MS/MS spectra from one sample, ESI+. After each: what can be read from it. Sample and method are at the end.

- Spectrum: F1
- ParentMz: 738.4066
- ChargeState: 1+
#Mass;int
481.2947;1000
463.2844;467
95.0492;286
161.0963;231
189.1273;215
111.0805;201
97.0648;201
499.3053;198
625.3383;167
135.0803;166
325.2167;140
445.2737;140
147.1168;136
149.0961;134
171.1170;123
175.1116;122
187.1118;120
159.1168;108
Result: [M+NH4]+ of C38H56O13. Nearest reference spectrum Cucurbitacin B 2-O-beta-D-glucoside, CC(=O)OC(C)(C)C=CC(=O)C(C)(O)C1C(O)CC2(C)C3CC=C4C(CC(OC5OC(CO)C(O)C(O)C5O)C(=O)C4(C)C)C3(C)C(=O)CC12C; the fit is partial, so an isomer is as likely. Retention 3.5 min.
Fragment ions: 481.2947 = C30H41O5+ | 325.2167 = C22H29O2+ | 189.1273 = C13H17O+ | 187.1118 = C13H15O+ | 175.1116 = C12H15O+ | 171.1170 = C13H15+ | 161.0963 = C11H13O+ | 159.1168 = C12H15+ | 149.0961 = C10H13O+ | 147.1168 = C11H15+ | 135.0803 = C9H11O+ | 111.0805 = C7H11O+ | 97.0648 = C6H9O+ | 95.0492 = C6H7O+

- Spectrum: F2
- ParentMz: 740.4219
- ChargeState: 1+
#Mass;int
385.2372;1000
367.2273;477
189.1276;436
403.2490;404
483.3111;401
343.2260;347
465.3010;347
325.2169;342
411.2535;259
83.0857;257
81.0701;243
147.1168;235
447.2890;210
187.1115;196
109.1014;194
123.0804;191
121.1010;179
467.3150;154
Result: Ion C38H62NO13+, likely [M+NH4]+ of C38H58O13; structure open. Class: Steroids and steroid derivatives. (p = 0.92). Retention 3.3 min.
Ranked candidates for C38H58O13 [M+NH4]+: CC(=O)OC(C)(C)C=CC(O)C(C)(O)C1C(O)CC2(C)C3CC=C4C(CC(OC5OC(CO)C(O)C(O)C5O)C(=O)C4(C)C)C3(C)C(=O)CC12C (in silico) 0.14 | not listed 0.86
Fragment ions: 483.3111 = C30H43O5+ | 467.3150 = C30H43O4+ | 411.2535 = C26H35O4+ | 403.2490 = C24H35O5+ | 385.2372 = C24H33O4+ | 367.2273 = C24H31O3+ | 343.2260 = C22H31O3+ | 325.2169 = C22H29O2+ | 189.1276 = C13H17O+ | 187.1115 = C13H15O+ | 147.1168 = C11H15+ | 123.0804 = C8H11O+ | 109.1014 = C8H13+ | 83.0857 = C6H11+ | 81.0701 = C6H9+

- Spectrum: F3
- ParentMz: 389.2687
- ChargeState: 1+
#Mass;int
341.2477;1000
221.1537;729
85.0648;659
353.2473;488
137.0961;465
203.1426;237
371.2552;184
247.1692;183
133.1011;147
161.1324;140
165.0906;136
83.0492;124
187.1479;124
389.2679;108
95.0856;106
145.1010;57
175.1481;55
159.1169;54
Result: Ion formula C24H37O4+; adduct and structure open. (p = 0.97). Retention 3.4 min.
Fragment ions: 389.2679 = precursor | 353.2473 = C24H33O2+ (loss of 2 H2O) | 341.2477 = C23H33O2+ (loss of CH4O2) | 247.1692 = C16H23O2+ | 221.1537 = C14H21O2+ | 203.1426 = C14H19O+ | 187.1479 = C14H19+ | 175.1481 = C13H19+ | 165.0906 = C10H13O2+ | 161.1324 = C12H17+ | 159.1169 = C12H15+ | 145.1010 = C11H13+ | 137.0961 = C9H13O+ | 133.1011 = C10H13+ | 95.0856 = C7H11+ | 85.0648 = C5H9O+ | 83.0492 = C5H7O+

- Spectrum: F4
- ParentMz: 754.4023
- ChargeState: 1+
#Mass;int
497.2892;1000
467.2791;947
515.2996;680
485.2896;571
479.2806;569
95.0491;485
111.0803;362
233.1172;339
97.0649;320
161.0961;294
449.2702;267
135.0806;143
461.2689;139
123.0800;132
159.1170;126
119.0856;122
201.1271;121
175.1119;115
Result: Ion C38H60NO14+, likely [M+NH4]+ of C38H56O14; structure open. (p = 0.90). Retention 3.1 min.
Ranked candidates for C38H56O14 [M+NH4]+: CC(=O)OC(C)(C)C=CC(=O)C(C)(O)C1C(O)CC2(C)C3CC=C4C(CC(OC5OC(CO)C(O)C(O)C5O)C(=O)C4(C)C)C3(CO)C(=O)CC12C 0.21 | not listed 0.79
Fragment ions: 515.2996 = C30H43O7+ | 497.2892 = C30H41O6+ | 485.2896 = C29H41O6+ | 467.2791 = C29H39O5+ | 233.1172 = C14H17O3+ | 201.1271 = C14H17O+ | 175.1119 = C12H15O+ | 161.0961 = C11H13O+ | 159.1170 = C12H15+ | 135.0806 = C9H11O+ | 123.0800 = C8H11O+ | 119.0856 = C9H11+ | 111.0803 = C7H11O+ | 97.0649 = C6H9O+ | 95.0491 = C6H7O+

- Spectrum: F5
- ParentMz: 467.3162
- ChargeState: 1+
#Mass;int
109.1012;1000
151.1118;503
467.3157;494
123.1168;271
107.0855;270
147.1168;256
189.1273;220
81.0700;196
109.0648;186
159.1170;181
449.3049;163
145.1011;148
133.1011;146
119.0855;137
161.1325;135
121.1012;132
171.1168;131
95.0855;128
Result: Ion formula C30H43O4+; adduct and structure open. (p = 0.97). Retention 3.4 min.
Fragment ions: 467.3157 = precursor | 449.3049 = C30H41O3+ (loss of H2O) | 189.1273 = C13H17O+ | 171.1168 = C13H15+ | 161.1325 = C12H17+ | 159.1170 = C12H15+ | 151.1118 = C10H15O+ | 147.1168 = C11H15+ | 145.1011 = C11H13+ | 133.1011 = C10H13+ | 123.1168 = C9H15+ | 119.0855 = C9H11+ | 109.1012 = C8H13+ | 109.0648 = C7H9O+ | 107.0855 = C8H11+ | 95.0855 = C7H11+ | 81.0700 = C6H9+

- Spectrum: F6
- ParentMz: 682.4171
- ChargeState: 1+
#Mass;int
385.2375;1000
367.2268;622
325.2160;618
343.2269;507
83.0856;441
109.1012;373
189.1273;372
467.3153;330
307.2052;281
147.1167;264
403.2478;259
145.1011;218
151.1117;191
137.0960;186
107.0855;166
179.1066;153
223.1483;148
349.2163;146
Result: Ion C36H60NO11+, likely [M+NH4]+ of C36H56O11; structure open. (p = 0.99). Retention 3.3 min.
Fragment ions: 403.2478 = C24H35O5+ | 385.2375 = C24H33O4+ | 367.2268 = C24H31O3+ | 349.2163 = C24H29O2+ | 343.2269 = C22H31O3+ | 325.2160 = C22H29O2+ | 307.2052 = C22H27O+ | 223.1483 = C17H19+ | 189.1273 = C13H17O+ | 179.1066 = C11H15O2+ | 151.1117 = C10H15O+ | 147.1167 = C11H15+ | 145.1011 = C11H13+ | 137.0960 = C9H13O+ | 109.1012 = C8H13+ | 107.0855 = C8H11+ | 83.0856 = C6H11+

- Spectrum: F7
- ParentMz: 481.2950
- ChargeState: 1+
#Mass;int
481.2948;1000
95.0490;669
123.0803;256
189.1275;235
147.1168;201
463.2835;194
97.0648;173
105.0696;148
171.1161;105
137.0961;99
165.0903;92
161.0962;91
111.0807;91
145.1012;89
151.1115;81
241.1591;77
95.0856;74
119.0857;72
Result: Ion formula C30H41O5+; adduct and structure open. Class: Steroids and steroid derivatives. (p = 1.00). Retention 3.4 min.
Fragment ions: 481.2948 = precursor | 463.2835 = C30H39O4+ (loss of H2O) | 241.1591 = C17H21O+ | 189.1275 = C13H17O+ | 171.1161 = C13H15+ | 165.0903 = C10H13O2+ | 161.0962 = C11H13O+ | 151.1115 = C10H15O+ | 147.1168 = C11H15+ | 145.1012 = C11H13+ | 137.0961 = C9H13O+ | 123.0803 = C8H11O+ | 119.0857 = C9H11+ | 111.0807 = C7H11O+ | 105.0696 = C8H9+ | 97.0648 = C6H9O+ | 95.0856 = C7H11+ | 95.0490 = C6H7O+

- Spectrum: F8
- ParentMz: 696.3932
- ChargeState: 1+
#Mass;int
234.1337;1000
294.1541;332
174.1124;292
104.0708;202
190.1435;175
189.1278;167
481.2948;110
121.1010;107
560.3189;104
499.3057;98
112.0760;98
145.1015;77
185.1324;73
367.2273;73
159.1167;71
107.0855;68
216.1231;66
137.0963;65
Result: Ion formula C36H58NO12+; adduct and structure open. (p = 0.92). Retention 3.4 min.
Fragment ions: 560.3189 = C28H48O11+• | 499.3057 = C30H43O6+ | 367.2273 = C24H31O3+ | 294.1541 = C12H24NO7+ | 234.1337 = C10H20NO5+ | 216.1231 = C10H18NO4+ | 190.1435 = C9H20NO3+ | 189.1278 = C13H17O+ | 185.1324 = C14H17+ | 174.1124 = C8H16NO3+ | 159.1167 = C12H15+ | 145.1015 = C11H13+ | 137.0963 = C9H13O+ | 112.0760 = C6H10NO+ | 107.0855 = C8H11+ | 104.0708 = C4H10NO2+

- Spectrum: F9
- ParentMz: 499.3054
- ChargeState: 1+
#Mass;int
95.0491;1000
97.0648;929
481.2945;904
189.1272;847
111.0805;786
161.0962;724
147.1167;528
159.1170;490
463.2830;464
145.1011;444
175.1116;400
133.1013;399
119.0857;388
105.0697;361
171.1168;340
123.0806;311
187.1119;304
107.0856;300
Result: Ion formula C30H43O6+; adduct and structure open. Class: Steroids and steroid derivatives. (p = 1.00). Retention 3.5 min.
Fragment ions: 481.2945 = C30H41O5+ (loss of H2O) | 463.2830 = C30H39O4+ (loss of 2 H2O) | 189.1272 = C13H17O+ | 187.1119 = C13H15O+ | 175.1116 = C12H15O+ | 171.1168 = C13H15+ | 161.0962 = C11H13O+ | 159.1170 = C12H15+ | 147.1167 = C11H15+ | 145.1011 = C11H13+ | 133.1013 = C10H13+ | 123.0806 = C8H11O+ | 119.0857 = C9H11+ | 111.0805 = C7H11O+ | 107.0856 = C8H11+ | 105.0697 = C8H9+ | 97.0648 = C6H9O+ | 95.0491 = C6H7O+

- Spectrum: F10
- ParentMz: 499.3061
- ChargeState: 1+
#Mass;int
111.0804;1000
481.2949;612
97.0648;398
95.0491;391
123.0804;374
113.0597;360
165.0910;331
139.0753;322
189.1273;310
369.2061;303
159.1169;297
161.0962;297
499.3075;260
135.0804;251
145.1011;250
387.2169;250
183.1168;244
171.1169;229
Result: Ion formula C30H43O6+; adduct and structure open. (p = 1.00). Retention 3.2 min.
Fragment ions: 499.3075 = precursor | 481.2949 = C30H41O5+ (loss of H2O) | 387.2169 = C23H31O5+ | 369.2061 = C23H29O4+ | 189.1273 = C13H17O+ | 183.1168 = C14H15+ | 171.1169 = C13H15+ | 165.0910 = C10H13O2+ | 161.0962 = C11H13O+ | 159.1169 = C12H15+ | 145.1011 = C11H13+ | 139.0753 = C8H11O2+ | 135.0804 = C9H11O+ | 123.0804 = C8H11O+ | 113.0597 = C6H9O2+ | 111.0804 = C7H11O+ | 97.0648 = C6H9O+ | 95.0491 = C6H7O+

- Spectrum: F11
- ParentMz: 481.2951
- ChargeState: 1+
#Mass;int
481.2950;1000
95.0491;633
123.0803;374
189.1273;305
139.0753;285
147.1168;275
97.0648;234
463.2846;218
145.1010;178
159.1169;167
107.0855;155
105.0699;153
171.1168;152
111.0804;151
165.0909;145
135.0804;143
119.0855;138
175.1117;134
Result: Ion formula C30H41O5+; adduct and structure open. Class: Steroids and steroid derivatives. Possibly formed in the source. (p = 1.00). Retention 3.2 min.
Fragment ions: 481.2950 = precursor | 463.2846 = C30H39O4+ (loss of H2O) | 189.1273 = C13H17O+ | 175.1117 = C12H15O+ | 171.1168 = C13H15+ | 165.0909 = C10H13O2+ | 159.1169 = C12H15+ | 147.1168 = C11H15+ | 145.1010 = C11H13+ | 139.0753 = C8H11O2+ | 135.0804 = C9H11O+ | 123.0803 = C8H11O+ | 119.0855 = C9H11+ | 111.0804 = C7H11O+ | 107.0855 = C8H11+ | 105.0699 = C8H9+ | 97.0648 = C6H9O+ | 95.0491 = C6H7O+

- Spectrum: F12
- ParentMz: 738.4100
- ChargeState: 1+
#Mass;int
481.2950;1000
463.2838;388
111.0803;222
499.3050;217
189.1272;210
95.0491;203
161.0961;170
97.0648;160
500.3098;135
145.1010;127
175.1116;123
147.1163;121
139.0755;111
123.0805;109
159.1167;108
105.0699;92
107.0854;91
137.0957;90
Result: Formula C38H56O13, ion [M+NH4]+. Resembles Cucurbitacin B 2-O-beta-D-glucoside (CC(=O)OC(C)(C)C=CC(=O)C(C)(O)C1C(O)CC2(C)C3CC=C4C(CC(OC5OC(CO)C(O)C(O)C5O)C(=O)C4(C)C)C3(C)C(=O)CC12C) but not peak for peak; possibly an isomer. Retention 3.4 min.
Fragment ions: 481.2950 = C30H41O5+ | 189.1272 = C13H17O+ | 175.1116 = C12H15O+ | 161.0961 = C11H13O+ | 159.1167 = C12H15+ | 147.1163 = C11H15+ | 145.1010 = C11H13+ | 139.0755 = C8H11O2+ | 137.0957 = C9H13O+ | 123.0805 = C8H11O+ | 111.0803 = C7H11O+ | 107.0854 = C8H11+ | 97.0648 = C6H9O+ | 95.0491 = C6H7O+

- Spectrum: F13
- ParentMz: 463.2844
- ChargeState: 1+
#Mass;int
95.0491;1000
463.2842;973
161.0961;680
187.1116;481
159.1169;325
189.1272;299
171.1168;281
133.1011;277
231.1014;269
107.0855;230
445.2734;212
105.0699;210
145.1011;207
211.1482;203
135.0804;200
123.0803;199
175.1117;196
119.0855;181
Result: Ion formula C30H39O4+; adduct and structure open. (p = 0.90). Retention 3.5 min.
Fragment ions: 463.2842 = precursor | 445.2734 = C30H37O3+ (loss of H2O) | 231.1014 = C14H15O3+ | 211.1482 = C16H19+ | 189.1272 = C13H17O+ | 187.1116 = C13H15O+ | 175.1117 = C12H15O+ | 171.1168 = C13H15+ | 161.0961 = C11H13O+ | 159.1169 = C12H15+ | 145.1011 = C11H13+ | 135.0804 = C9H11O+ | 133.1011 = C10H13+ | 123.0803 = C8H11O+ | 119.0855 = C9H11+ | 107.0855 = C8H11+ | 105.0699 = C8H9+ | 95.0491 = C6H7O+

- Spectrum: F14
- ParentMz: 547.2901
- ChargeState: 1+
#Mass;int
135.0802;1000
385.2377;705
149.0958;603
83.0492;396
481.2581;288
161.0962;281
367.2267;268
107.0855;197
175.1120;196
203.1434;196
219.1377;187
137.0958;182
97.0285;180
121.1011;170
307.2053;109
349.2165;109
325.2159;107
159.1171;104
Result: Ion formula C30H43O9+; adduct and structure open. (p = 0.97). Retention 3.1 min.
Fragment ions: 481.2581 = C29H37O6+ (loss of CH6O3) | 385.2377 = C24H33O4+ | 367.2267 = C24H31O3+ | 349.2165 = C24H29O2+ | 325.2159 = C22H29O2+ | 307.2053 = C22H27O+ | 219.1377 = C14H19O2+ | 203.1434 = C14H19O+ | 175.1120 = C12H15O+ | 161.0962 = C11H13O+ | 159.1171 = C12H15+ | 149.0958 = C10H13O+ | 137.0958 = C9H13O+ | 135.0802 = C9H11O+ | 107.0855 = C8H11+ | 97.0285 = C5H5O2+ | 83.0492 = C5H7O+

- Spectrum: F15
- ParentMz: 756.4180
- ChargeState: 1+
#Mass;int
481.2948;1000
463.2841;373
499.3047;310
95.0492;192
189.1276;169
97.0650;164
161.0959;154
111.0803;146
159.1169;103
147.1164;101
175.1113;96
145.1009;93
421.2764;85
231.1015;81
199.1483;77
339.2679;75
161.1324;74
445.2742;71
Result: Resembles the [M+NH4]+ spectrum of Cucurbitacin B 2-O-beta-D-glucoside (CC(=O)OC(C)(C)C=CC(=O)C(C)(O)C1C(O)CC2(C)C3CC=C4C(CC(OC5OC(CO)C(O)C(O)C5O)C(=O)C4(C)C)C3(C)C(=O)CC12C, m/z 738.4059); the precursor differs by +H2O. That gives C38H62NO14+. The formula is firmer than the structure. Retention 3.4 min.
Fragment ions: 499.3047 = C30H43O6+ | 231.1015 = C14H15O3+ | 199.1483 = C15H19+ | 189.1276 = C13H17O+ | 175.1113 = C12H15O+ | 161.1324 = C12H17+ | 161.0959 = C11H13O+ | 159.1169 = C12H15+ | 147.1164 = C11H15+ | 145.1009 = C11H13+ | 111.0803 = C7H11O+ | 97.0650 = C6H9O+ | 95.0492 = C6H7O+

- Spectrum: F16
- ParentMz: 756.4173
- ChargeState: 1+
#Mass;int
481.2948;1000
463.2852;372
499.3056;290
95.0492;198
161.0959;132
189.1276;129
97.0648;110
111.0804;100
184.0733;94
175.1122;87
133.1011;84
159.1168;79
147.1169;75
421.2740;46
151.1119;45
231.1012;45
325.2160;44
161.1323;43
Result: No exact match. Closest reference: Cucurbitacin B 2-O-beta-D-glucoside, CC(=O)OC(C)(C)C=CC(=O)C(C)(O)C1C(O)CC2(C)C3CC=C4C(CC(OC5OC(CO)C(O)C(O)C5O)C(=O)C4(C)C)C3(C)C(=O)CC12C ([M+NH4]+ 738.4059), shifted by +18.0106 (+H2O). That gives C38H62NO14+. The scaffold is a hypothesis. Retention 3.4 min.
Fragment ions: 499.3056 = C30H43O6+ | 325.2160 = C22H29O2+ | 231.1012 = C14H15O3+ | 189.1276 = C13H17O+ | 175.1122 = C12H15O+ | 161.1323 = C12H17+ | 161.0959 = C11H13O+ | 159.1168 = C12H15+ | 151.1119 = C10H15O+ | 147.1169 = C11H15+ | 133.1011 = C10H13+ | 111.0804 = C7H11O+ | 97.0648 = C6H9O+ | 95.0492 = C6H7O+

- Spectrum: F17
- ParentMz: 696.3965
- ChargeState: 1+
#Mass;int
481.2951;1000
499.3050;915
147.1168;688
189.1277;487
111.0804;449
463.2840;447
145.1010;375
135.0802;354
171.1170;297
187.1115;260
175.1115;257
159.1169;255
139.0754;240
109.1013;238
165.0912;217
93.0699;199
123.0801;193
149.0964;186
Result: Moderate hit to arvenin III, CC(C)(O)C=CC(=O)C(C)(O)C1C(O)CC2(C)C3CC=C4C(CC(OC5OC(CO)C(O)C(O)C5O)C(=O)C4(C)C)C3(C)C(=O)CC12C; C36H54O12 as [M+NH4]+. The formula is firmer than the structure. Retention 3.1 min.
Fragment ions: 499.3050 = C30H43O6+ | 189.1277 = C13H17O+ | 187.1115 = C13H15O+ | 175.1115 = C12H15O+ | 171.1170 = C13H15+ | 159.1169 = C12H15+ | 149.0964 = C10H13O+ | 147.1168 = C11H15+ | 145.1010 = C11H13+ | 139.0754 = C8H11O2+ | 135.0802 = C9H11O+ | 123.0801 = C8H11O+ | 111.0804 = C7H11O+ | 109.1013 = C8H13+ | 93.0699 = C7H9+

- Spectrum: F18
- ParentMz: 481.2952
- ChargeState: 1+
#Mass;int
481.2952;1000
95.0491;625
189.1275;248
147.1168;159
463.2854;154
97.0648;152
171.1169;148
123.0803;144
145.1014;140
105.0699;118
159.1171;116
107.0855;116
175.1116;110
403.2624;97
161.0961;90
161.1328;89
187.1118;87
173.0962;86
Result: Ion formula C30H41O5+; adduct and structure open. (p = 1.00). Retention 3.3 min.
Fragment ions: 481.2952 = precursor | 463.2854 = C30H39O4+ (loss of H2O) | 403.2624 = C28H35O2+ (loss of C2H6O3) | 189.1275 = C13H17O+ | 187.1118 = C13H15O+ | 175.1116 = C12H15O+ | 173.0962 = C12H13O+ | 171.1169 = C13H15+ | 161.1328 = C12H17+ | 161.0961 = C11H13O+ | 159.1171 = C12H15+ | 147.1168 = C11H15+ | 145.1014 = C11H13+ | 123.0803 = C8H11O+ | 107.0855 = C8H11+ | 105.0699 = C8H9+ | 97.0648 = C6H9O+ | 95.0491 = C6H7O+

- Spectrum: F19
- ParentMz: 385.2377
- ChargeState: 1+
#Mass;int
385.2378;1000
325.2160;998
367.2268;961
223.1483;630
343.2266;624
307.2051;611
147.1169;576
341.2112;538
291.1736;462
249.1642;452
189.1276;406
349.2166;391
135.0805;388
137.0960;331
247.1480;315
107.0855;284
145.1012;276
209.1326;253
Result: Ion formula C24H33O4+; adduct and structure open. (p = 1.00). Retention 3.4 min.
Fragment ions: 385.2378 = precursor | 367.2268 = C24H31O3+ (loss of H2O) | 349.2166 = C24H29O2+ (loss of 2 H2O) | 343.2266 = C22H31O3+ (loss of C2H2O) | 341.2112 = C22H29O3+ (loss of C2H4O) | 325.2160 = C22H29O2+ (loss of C2H4O2) | 307.2051 = C22H27O+ (loss of C2H6O3) | 291.1736 = C21H23O+ (loss of C3H10O3) | 249.1642 = C19H21+ | 223.1483 = C17H19+ | 209.1326 = C16H17+ | 189.1276 = C13H17O+ | 147.1169 = C11H15+ | 145.1012 = C11H13+ | 137.0960 = C9H13O+ | 135.0805 = C9H11O+ | 107.0855 = C8H11+

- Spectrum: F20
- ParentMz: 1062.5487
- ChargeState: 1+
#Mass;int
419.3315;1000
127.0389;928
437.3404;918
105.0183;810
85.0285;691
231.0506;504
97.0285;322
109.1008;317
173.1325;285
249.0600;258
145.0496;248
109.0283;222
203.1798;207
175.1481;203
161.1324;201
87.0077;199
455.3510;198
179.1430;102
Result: Ion C51H84NO22+, likely [M+NH4]+ of C51H80O22; structure open. Class: Prenol lipids. (p = 0.97). Retention 3.3 min.
Fragment ions: 455.3510 = C30H47O3+ | 437.3404 = C30H45O2+ | 419.3315 = C30H43O+ | 249.0600 = C9H13O8+ | 231.0506 = C9H11O7+ | 203.1798 = C15H23+ | 179.1430 = C12H19O+ | 175.1481 = C13H19+ | 173.1325 = C13H17+ | 161.1324 = C12H17+ | 145.0496 = C6H9O4+ | 127.0389 = C6H7O3+ | 109.1008 = C8H13+ | 109.0283 = C6H5O2+ | 105.0183 = C3H5O4+ | 97.0285 = C5H5O2+ | 87.0077 = C3H3O3+ | 85.0285 = C4H5O2+

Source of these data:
Sample origin: Cucumis melo
Mass spectrometer: Q Exactive
Time: 5 days
Material: root, start section
Treatment: Bacillus velezensis FZB42
Title: bacterized roots
Tags: Bacterized melon roots
Accession: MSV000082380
